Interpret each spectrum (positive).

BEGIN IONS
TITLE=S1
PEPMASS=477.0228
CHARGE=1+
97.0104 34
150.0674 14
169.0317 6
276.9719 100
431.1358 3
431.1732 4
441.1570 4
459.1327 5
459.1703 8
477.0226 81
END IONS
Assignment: No confident match or formula. Observed at 4.3 min.

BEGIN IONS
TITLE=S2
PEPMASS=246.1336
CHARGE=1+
79.0540 9 C6H7+
105.0697 7 C8H9+
123.0802 16 C8H11O+
137.0596 21 C8H9O2+
140.1431 34
151.0752 57 C9H11O2+
169.0857 100 C9H13O3+
179.0700 20 C10H11O3+
197.0807 52 C10H13O4+
215.0911 9 C10H15O5+
END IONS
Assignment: Composition C11H20NO5+; not identified further. Observed at 4.4 min.

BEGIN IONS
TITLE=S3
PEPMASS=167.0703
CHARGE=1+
55.0177 59 C3H3O+
79.0540 46 C6H7+
81.0696 38 C6H9+
95.0489 16 C6H7O+
95.0853 16 C7H11+
105.0697 18 C8H9+
109.0647 100 C7H9O+
123.0803 32 C8H11O+
137.0597 13 C8H9O2+
151.0754 21
END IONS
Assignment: Composition C9H11O3+; not identified further. Observed at 4.4 min.

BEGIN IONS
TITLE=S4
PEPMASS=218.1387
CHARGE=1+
71.0489 5 C4H7O+
95.0853 13 C7H11+
97.0645 46 C6H9O+
113.0958 23 C7H13O+
115.0751 12 C6H11O2+
143.0701 6 C7H11O3+
155.1065 100 C9H15O2+
201.1119 9 C10H17O4+
END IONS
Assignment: Composition C10H20NO4+; not identified further. Observed at 4.3 min.

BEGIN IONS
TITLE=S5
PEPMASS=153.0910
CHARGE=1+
57.0334 100 C3H5O+
79.0540 70 C6H7+
91.0540 22 C7H7+
93.0697 50 C7H9+
95.0489 28 C6H7O+
107.0490 34 C7H7O+
107.0854 45 C8H11+
111.0802 22 C7H11O+
135.0803 37 C9H11O+
153.0910 62 C9H13O2+ precursor
END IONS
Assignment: Composition C9H13O2+; not identified further. Observed at 4.3 min.

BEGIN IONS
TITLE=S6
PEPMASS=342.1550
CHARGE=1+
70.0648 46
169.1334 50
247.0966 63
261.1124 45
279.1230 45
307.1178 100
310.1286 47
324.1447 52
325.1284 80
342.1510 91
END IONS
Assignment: Unknown. Observed at 4.2 min.

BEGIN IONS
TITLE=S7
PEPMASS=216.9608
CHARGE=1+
105.0697 7
129.0697 8
139.0752 10
143.0853 14
157.1011 13
170.9551 10 C5H4BrN2+
171.0803 10
171.1167 16
189.0908 9
198.9500 100 C6H4BrN2O+
END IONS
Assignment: Likely formula C6H5BrN2O2 ([M+H]+, ion C6H6BrN2O2+). Observed at 4.4 min.
Possible structures for C6H5BrN2O2 [M+H]+ (probability): 2-amino-5-bromopyridine-3-carboxylic acid, Nc1ncc(Br)cc1C(=O)O, p=34%; other, p=66%

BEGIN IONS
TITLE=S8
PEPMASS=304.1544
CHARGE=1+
82.0651 16 C5H8N+
105.0335 11 C7H5O+ benzoyl
108.0807 4 C7H10N+
119.0491 4 C8H7O+
150.0914 8 C9H12NO+
182.1177 100 C10H16NO2+ (piece *C1CC2CCC(C1C(=O)OC)N2C)
304.1543 51 C17H22NO4+ precursor
END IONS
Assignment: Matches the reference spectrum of Cocaine. Formula C17H21NO4, ion [M+H]+, structure COC(=O)C1C(OC(=O)c2ccccc2)CC2CCC1N2C. Observed at 4.3 min.

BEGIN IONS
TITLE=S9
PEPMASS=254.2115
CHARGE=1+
84.0805 34 C5H10N+
180.1742 2 C12H22N+
194.0493 12
194.0810 3
194.1175 2
208.0963 2
222.0756 2
222.1123 2
236.1279 3
254.2113 100 C15H28NO2+ precursor
END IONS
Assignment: Composition C15H28NO2+; not identified further. Observed at 4.4 min.

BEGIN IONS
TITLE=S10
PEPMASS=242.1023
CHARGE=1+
99.0439 7 C5H7O2+
136.0756 10 C8H10NO+
147.0440 9 C9H7O2+
164.0705 27 C9H10NO2+
168.0654 9 C8H10NO3+
175.0389 11 C10H7O3+
192.0654 11 C10H10NO3+
210.0759 54 C10H12NO4+
224.0915 16 C11H14NO4+
242.1020 100 C11H16NO5+ precursor
END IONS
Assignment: Likely formula C11H15NO5 ([M+H]+, ion C11H16NO5+). Observed at 4.3 min.

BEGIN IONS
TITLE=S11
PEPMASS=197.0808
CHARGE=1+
55.0178 47 C3H3O+
79.0541 41 C6H7+
81.0697 26 C6H9+
105.0698 24 C8H9+
107.0490 25 C7H7O+
109.0647 44 C7H9O+
123.0803 49 C8H11O+
137.0596 73 C8H9O2+
151.0753 100 C9H11O2+
169.0858 32 C9H13O3+
END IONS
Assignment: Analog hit: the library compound | CC(C(=O)O)=C1CCC2(C)CCC(=O)C(C)C2C1=O | [M+H]+ | delta -68.0626 | -C5H8. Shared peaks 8, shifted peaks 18. That gives C10H12O4 ([M+H]+). The scaffold is a hypothesis. Observed at 4.4 min.

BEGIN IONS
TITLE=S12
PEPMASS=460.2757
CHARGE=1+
89.0595 32 C4H9O2+
117.0544 100 C5H9O3+
133.0858 28 C6H13O3+
161.0807 13 C7H13O4+
177.1121 9 C8H17O4+
379.1392 5
407.1336 10
425.1434 10
443.2489 18 C19H39O11+
460.2717 15 C19H42NO11+ precursor
END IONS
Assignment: Likely formula C19H38O11 ([M+NH4]+, ion C19H42NO11+). Likely class: Carboxylic acids and derivatives. Observed at 4.2 min.
Possible structures for C19H38O11 [M+NH4]+ (probability): COC(=O)COCCOCCOCCOCCOCCOCCOCCOCCO, p=23%; O=C(O)CCOCCOCCOCCOCCOCCOCCOCCOCCO, p=7%; other, p=70%

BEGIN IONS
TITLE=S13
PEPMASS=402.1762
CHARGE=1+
137.0597 18 C8H9O2+
155.0702 59 C8H11O3+
167.0702 14 C9H11O3+
195.0651 38 C10H11O4+
213.0757 47 C10H13O5+
231.0862 100 C10H15O6+
321.1331 11 C17H21O6+
349.1277 14 C18H21O7+
367.1384 27 C18H23O8+
385.1487 18 C18H25O9+
END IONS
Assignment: Composition C18H28NO9+; not identified further. Observed at 4.2 min.

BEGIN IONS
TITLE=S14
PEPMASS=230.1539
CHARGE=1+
134.0962 10 C9H12N+
135.1040 9 C9H13N+•
158.0962 3 C11H12N+
172.1118 3 C12H14N+
174.0911 5 C11H12NO+
188.1066 3 C12H14NO+
202.0860 3
202.1223 23 C13H16NO+
212.1432 3 C15H18N+
230.1537 100 C15H20NO+ precursor
END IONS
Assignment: Likely formula C15H19NO ([M+H]+, ion C15H20NO+). Observed at 4.2 min.

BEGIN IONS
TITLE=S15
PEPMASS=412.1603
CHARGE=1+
331.1176 52 C18H19O6+
349.1283 60 C18H21O7+
359.1125 37 C19H19O7+
359.1490 52
377.1231 93 C19H21O8+
377.1594 72
394.1503 47
395.1338 100 C19H23O9+
395.1697 51
412.1596 94 C19H26NO9+ precursor
END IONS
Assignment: Composition C19H26NO9+; not identified further. Observed at 4.3 min.

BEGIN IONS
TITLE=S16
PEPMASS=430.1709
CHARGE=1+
303.1225 25 C17H19O5+
331.1174 26 C18H19O6+
335.1125 29 C17H19O7+
349.1282 54 C18H21O7+
367.1386 49 C18H23O8+
377.1230 55 C19H21O8+
377.1589 28
395.1335 100 C19H23O9+
395.1692 36
413.1438 46 C19H25O10+
END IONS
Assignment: Likely formula C19H24O10 ([M+NH4]+, ion C19H28NO10+). Observed at 4.4 min.

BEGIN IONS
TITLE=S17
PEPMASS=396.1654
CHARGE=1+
315.1226 29 C18H19O5+
333.1331 35 C18H21O6+
343.1179 27 C19H19O6+
361.1285 75 C19H21O7+
361.1647 30
378.1202 28
378.1556 47
379.1392 68 C19H23O8+
379.1747 24
396.1651 100 C19H26NO8+ precursor
END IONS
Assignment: Composition C19H26NO8+; not identified further. Observed at 4.4 min.

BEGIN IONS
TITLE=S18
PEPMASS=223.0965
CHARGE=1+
93.0697 5 C7H9+
107.0489 9 C7H7O+
107.0853 5 C8H11+
117.0697 5 C9H9+
121.0646 18 C8H9O+
135.0803 22 C9H11O+
149.0596 100 C9H9O2+
163.0753 21 C10H11O2+
191.0702 5 C11H11O3+
223.0955 24 C12H15O4+ precursor
END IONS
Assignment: Composition C12H15O4+; not identified further. Observed at 4.3 min.

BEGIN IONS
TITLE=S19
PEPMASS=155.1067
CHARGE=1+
67.0540 25 C5H7+
71.0489 10 C4H7O+
79.0540 9 C6H7+
81.0697 17 C6H9+
95.0489 35 C6H7O+
95.0853 17 C7H11+
97.0646 43 C6H9O+
109.0647 100 C7H9O+
113.0959 22 C7H13O+
153.0699 9
END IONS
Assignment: Composition C9H15O2+; not identified further. Observed at 4.3 min.

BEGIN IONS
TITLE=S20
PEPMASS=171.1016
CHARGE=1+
57.0334 100 C3H5O+
79.0540 35 C6H7+
97.0645 18 C6H9O+
107.0853 37 C8H11+
125.0959 16 C8H13O+
128.0619 10
135.0803 7 C9H11O+
143.0853 9
153.0909 30 C9H13O2+
156.0932 12
END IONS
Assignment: Composition C9H15O3+; not identified further. Observed at 4.3 min.

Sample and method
Mass spectrometer: Orbitrap Fusion Lumos
Sample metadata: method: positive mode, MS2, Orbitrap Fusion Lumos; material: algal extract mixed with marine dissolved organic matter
Data set: DOM LCMS-Interlab Study 2021 Lab5, version 2
